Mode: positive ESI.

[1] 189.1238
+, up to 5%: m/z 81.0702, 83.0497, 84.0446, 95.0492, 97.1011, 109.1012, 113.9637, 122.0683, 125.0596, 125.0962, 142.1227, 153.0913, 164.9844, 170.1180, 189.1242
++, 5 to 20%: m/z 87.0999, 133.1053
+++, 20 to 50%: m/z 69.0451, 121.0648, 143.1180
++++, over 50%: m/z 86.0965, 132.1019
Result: Ion C8H17N2O3+, likely [M+H]+ of C8H16N2O3; structure open. Class: Carboxylic acids and derivatives. Confidence 0.98. RT 0.7 min.
Structure candidates for C8H16N2O3 [M+H]+, most likely first: Gly-Ile, CCC(C)C(NC(=O)CN)C(=O)O: 0.15 | Gly-Leu, CC(C)CC(NC(=O)CN)C(=O)O: 0.04 | none of these: 0.81

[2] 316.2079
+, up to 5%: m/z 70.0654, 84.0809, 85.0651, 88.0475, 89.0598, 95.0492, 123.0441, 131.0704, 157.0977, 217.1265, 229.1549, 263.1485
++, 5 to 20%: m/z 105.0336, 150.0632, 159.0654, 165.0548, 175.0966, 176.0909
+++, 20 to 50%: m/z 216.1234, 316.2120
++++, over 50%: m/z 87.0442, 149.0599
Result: Unknown. RT 1.4 min.

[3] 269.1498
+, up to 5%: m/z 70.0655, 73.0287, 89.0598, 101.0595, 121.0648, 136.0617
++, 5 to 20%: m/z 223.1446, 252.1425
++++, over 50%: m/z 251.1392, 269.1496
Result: Ion formula probably C13H21N2O4+. Confidence 0.78. RT 1.5 min.
Structure candidates for C13H20N2O4 [M+H]+, most likely first: CC12CNCC(C)(CN(C(=O)CCC(=O)O)C1)C2=O: 0.12 | none of these: 0.88

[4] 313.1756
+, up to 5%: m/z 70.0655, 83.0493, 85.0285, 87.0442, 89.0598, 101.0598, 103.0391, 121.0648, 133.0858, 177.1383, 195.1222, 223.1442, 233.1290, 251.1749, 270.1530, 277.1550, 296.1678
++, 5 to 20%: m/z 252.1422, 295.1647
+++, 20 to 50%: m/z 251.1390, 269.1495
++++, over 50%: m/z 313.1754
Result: Ion formula probably C15H25N2O5+. Confidence 0.68. RT 1.6 min.

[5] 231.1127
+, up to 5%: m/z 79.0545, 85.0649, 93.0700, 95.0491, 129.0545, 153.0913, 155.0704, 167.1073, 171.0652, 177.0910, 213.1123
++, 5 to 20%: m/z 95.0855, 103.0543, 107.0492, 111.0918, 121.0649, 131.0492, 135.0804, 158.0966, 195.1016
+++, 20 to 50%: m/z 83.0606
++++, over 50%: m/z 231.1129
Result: Ion C13H15N2O2+, likely [M+H]+ of C13H14N2O2; structure open. Confidence 0.96. RT 1.6 min.
Structure candidates for C13H14N2O2 [M+H]+, most likely first: 2-(4-methylimidazol-1-yl)-3-phenylpropanoic acid, Cc1cn(C(Cc2ccccc2)C(=O)O)cn1: 0.13 | 2-(2-methylimidazol-1-yl)-3-phenylpropanoic acid, Cc1nccn1C(Cc1ccccc1)C(=O)O: 0.07 | 2-(5-methylimidazol-1-yl)-3-phenylpropanoic acid, Cc1cncn1C(Cc1ccccc1)C(=O)O: 0.05 | none of these: 0.75

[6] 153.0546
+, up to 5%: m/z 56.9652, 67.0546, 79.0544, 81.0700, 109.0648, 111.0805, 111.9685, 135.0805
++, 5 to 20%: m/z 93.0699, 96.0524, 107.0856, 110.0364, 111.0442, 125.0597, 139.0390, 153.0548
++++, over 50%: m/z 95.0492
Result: The ion is C8H9O3+. Possibly formed in the source. Confidence 1.00. RT 1.7 min.

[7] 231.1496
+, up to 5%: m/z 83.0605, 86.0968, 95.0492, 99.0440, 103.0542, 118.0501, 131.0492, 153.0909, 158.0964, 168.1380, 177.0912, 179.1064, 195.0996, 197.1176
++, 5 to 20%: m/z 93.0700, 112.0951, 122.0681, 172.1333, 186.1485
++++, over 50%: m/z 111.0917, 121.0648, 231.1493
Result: The ion is C14H19N2O+. Confidence 0.99. RT 1.7 min.

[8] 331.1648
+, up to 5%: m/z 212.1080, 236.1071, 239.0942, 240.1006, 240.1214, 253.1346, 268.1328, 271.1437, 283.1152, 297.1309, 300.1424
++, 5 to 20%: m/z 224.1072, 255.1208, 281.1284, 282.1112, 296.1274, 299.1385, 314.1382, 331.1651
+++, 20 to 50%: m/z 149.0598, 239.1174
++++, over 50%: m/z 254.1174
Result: Ion C18H23N2O4+, likely [M+H]+ of C18H22N2O4; structure open. Confidence 0.81. RT 1.8 min.

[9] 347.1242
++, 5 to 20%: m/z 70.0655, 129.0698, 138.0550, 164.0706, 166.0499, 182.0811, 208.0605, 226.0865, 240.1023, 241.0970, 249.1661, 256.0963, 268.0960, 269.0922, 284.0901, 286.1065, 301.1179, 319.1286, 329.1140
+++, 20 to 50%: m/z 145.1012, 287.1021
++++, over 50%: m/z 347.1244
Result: Ion C17H19N2O6+, likely [M+H]+ of C17H18N2O6; structure open. Confidence 0.82. RT 1.9 min.

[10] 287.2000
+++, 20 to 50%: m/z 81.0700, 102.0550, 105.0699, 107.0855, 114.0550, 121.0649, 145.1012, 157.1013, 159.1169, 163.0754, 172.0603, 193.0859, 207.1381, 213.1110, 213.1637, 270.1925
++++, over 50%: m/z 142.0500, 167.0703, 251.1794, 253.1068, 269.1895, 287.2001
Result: The ion is C19H27O2+. Class: Steroids and steroid derivatives. Confidence 0.96. RT 1.9 min.
Structure candidates for C19H28O3 [M+H-H2O]+, most likely first: CC12CCC3C(CC=C4C(O)CCCC43CO)C1CCC2=O: 0.15 | CC12CCC3C(CC(O)C4=CCCCC43CO)C1CCC2=O: 0.05 | none of these: 0.80

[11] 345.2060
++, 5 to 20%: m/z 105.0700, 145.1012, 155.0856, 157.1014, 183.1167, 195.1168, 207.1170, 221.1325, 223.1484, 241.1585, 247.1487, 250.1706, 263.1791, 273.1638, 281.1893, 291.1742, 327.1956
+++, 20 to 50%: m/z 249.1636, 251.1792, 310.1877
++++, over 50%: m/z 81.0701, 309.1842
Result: The ion is C21H29O4+. Confidence 1.00. RT 1.9 min.
Structure candidates, most likely first: CC12C=CC=CC1=CCC1C2C(O)CC2(C)C1CCC2(O)C(=O)CO as [M+H]+: 0.16 | CC12CCC(O)C=C1C=CC1C2C(O)CC2(C)C1CCC2(O)C(=O)CO as [M+H-H2O]+ (in silico): 0.05 | none of these: 0.79

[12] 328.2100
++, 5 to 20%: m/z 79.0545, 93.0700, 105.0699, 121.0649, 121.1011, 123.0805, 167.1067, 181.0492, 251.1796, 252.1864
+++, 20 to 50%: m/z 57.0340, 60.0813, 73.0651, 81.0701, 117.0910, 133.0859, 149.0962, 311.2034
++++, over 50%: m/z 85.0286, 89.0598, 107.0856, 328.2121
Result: Lipid: CAR 10:2;O (C17H29NO5, [M+H]+). RT 2.0 min.

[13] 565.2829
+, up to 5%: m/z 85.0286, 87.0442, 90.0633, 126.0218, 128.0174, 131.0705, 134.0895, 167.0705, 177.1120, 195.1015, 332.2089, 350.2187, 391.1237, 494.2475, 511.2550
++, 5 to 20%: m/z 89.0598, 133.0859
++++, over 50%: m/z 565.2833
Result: Ion C24H46NaO13+, likely [M+Na]+ of C24H46O13; structure open. Another ion of the same compound would help confirm this. Confidence 0.91. RT 2.0 min.

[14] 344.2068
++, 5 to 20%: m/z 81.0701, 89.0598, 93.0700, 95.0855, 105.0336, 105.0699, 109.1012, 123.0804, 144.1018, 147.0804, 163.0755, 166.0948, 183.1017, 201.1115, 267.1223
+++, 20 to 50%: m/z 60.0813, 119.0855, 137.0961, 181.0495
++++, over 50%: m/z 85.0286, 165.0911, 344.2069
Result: Fragments are those of a acylcarnitine. Mass fits CAR 10:2;O2, C17H29NO6, as [M+H]+. RT 2.1 min.

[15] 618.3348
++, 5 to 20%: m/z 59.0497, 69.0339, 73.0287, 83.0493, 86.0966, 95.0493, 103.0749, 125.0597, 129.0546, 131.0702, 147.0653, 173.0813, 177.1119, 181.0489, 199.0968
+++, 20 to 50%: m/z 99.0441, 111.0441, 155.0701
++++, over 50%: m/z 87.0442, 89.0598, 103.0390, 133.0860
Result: Ion C26H52NO15+, likely [M+NH4]+ of C26H48O15; structure open. Class: Furofurans. Confidence 0.93. RT 2.1 min.

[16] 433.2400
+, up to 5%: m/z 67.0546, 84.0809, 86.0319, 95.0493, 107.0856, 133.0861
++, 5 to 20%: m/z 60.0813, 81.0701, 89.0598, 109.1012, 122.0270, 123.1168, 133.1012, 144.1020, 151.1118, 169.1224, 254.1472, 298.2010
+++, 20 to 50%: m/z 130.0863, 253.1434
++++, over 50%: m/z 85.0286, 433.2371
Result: Ion C20H37N2O6S+, likely [M+H]+ of C20H36N2O6S; structure open. Confidence 0.93. RT 2.2 min.
Structure candidates for C20H36N2O6S [M+H]+, most likely first: CCCCCC=CC(CC(=O)OC(CC(=O)[O-])C[N+](C)(C)C)SCC(N)C(=O)O (in silico): 0.14 | CCCCCC=CC(CC(=O)OC(CCC(=O)[O-])[N+](C)(C)C)SCC(N)C(=O)O (in silico): 0.03 | none of these: 0.83

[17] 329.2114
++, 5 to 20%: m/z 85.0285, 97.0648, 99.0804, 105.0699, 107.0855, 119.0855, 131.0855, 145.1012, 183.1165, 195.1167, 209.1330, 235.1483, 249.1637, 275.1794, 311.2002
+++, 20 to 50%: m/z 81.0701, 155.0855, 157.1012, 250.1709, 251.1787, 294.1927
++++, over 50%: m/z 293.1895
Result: The ion is C21H29O3+. Confidence 0.99. RT 2.2 min.

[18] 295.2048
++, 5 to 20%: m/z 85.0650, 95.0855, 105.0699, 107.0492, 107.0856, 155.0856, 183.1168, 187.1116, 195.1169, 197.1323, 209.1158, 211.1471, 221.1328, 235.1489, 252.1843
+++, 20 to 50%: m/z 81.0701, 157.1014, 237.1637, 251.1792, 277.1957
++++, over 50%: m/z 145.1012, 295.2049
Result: The ion is C21H27O+. Class: Steroids and steroid derivatives. Confidence 0.97. RT 2.2 min.

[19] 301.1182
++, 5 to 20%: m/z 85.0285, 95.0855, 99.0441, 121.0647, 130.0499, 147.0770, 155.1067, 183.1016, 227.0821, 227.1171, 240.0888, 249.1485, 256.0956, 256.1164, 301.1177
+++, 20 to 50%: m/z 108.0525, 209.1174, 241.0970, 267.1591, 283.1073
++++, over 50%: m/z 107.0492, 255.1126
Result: Ion C16H17N2O4+, likely [M+H]+ of C16H16N2O4; structure open. Confidence 0.70. RT 2.3 min.

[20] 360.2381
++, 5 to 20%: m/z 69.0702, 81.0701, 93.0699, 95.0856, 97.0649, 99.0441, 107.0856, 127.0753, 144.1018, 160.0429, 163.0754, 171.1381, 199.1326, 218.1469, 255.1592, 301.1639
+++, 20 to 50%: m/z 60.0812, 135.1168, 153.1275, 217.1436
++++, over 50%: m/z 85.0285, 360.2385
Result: Fragments are those of a acylcarnitine. Mass fits CAR 11:1;O2, C18H33NO6, as [M+H]+. RT 2.4 min.

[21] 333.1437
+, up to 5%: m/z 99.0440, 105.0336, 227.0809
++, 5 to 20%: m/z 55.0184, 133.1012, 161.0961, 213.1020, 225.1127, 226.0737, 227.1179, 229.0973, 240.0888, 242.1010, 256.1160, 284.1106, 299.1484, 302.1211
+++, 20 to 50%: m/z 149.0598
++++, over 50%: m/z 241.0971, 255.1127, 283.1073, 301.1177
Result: Ion C17H21N2O5+, likely [M+H]+ of C17H20N2O5; structure open. Confidence 0.92. RT 2.5 min.

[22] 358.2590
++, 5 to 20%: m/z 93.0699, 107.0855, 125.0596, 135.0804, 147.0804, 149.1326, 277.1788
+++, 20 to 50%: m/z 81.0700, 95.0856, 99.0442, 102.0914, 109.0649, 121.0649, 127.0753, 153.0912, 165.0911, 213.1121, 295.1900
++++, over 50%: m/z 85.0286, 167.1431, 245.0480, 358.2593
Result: Level 3: CAR 12:1;O | C19H35NO5 | [M+H]+. RT 2.5 min.

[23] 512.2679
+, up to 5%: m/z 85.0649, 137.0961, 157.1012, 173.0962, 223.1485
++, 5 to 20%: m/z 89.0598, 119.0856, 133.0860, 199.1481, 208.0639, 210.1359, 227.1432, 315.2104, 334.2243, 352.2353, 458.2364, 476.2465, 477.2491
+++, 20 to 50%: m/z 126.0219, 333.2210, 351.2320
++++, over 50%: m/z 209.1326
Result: Ion C26H42NO7S+, likely [M+H]+ of C26H41NO7S; structure open. Class: Steroids and steroid derivatives. Confidence 0.76. RT 2.5 min.
Structure candidates for C26H41NO7S [M+H]+, most likely first: CC(CCC(=O)NCCS(=O)(=O)O)C1CCC2C3C(O)CC4=CC(=O)CCC4(C)C3CC(O)C12C (in silico): 0.11 | none of these: 0.89

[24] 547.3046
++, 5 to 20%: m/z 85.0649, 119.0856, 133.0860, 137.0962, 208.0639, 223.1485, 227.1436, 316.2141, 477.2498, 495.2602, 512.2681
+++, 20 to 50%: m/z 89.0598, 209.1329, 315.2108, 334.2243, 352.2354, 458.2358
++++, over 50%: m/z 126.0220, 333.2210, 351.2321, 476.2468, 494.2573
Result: Ion C26H47N2O8S+, likely [M+NH4]+ of C26H43NO8S; structure open. Class: Steroids and steroid derivatives. Confidence 0.98. RT 2.5 min.
Structure candidates for C26H43NO8S [M+NH4]+, most likely first: CC(C=CC(=O)NCCS(=O)(=O)O)C1CCC2C3C(O)C(O)C4CC(O)CCC4(C)C3CC(O)C12C: 0.22 | none of these: 0.78

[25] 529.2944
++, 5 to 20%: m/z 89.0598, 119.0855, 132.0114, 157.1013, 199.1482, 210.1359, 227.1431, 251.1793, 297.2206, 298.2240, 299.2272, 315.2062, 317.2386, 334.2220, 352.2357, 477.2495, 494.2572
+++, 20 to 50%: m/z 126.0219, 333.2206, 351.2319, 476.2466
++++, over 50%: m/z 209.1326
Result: Ion C26H45N2O7S+, likely [M+NH4]+ of C26H41NO7S; structure open. Class: Steroids and steroid derivatives. Confidence 0.94. RT 2.5 min.

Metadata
Organism: Homo sapiens
MS platform: Q Exactive
Material: feces
Extract: ethanol-water (9:1)
Time: day 14
Method: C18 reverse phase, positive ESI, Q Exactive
Tags: SEED, untargeted metabolomics, fecal
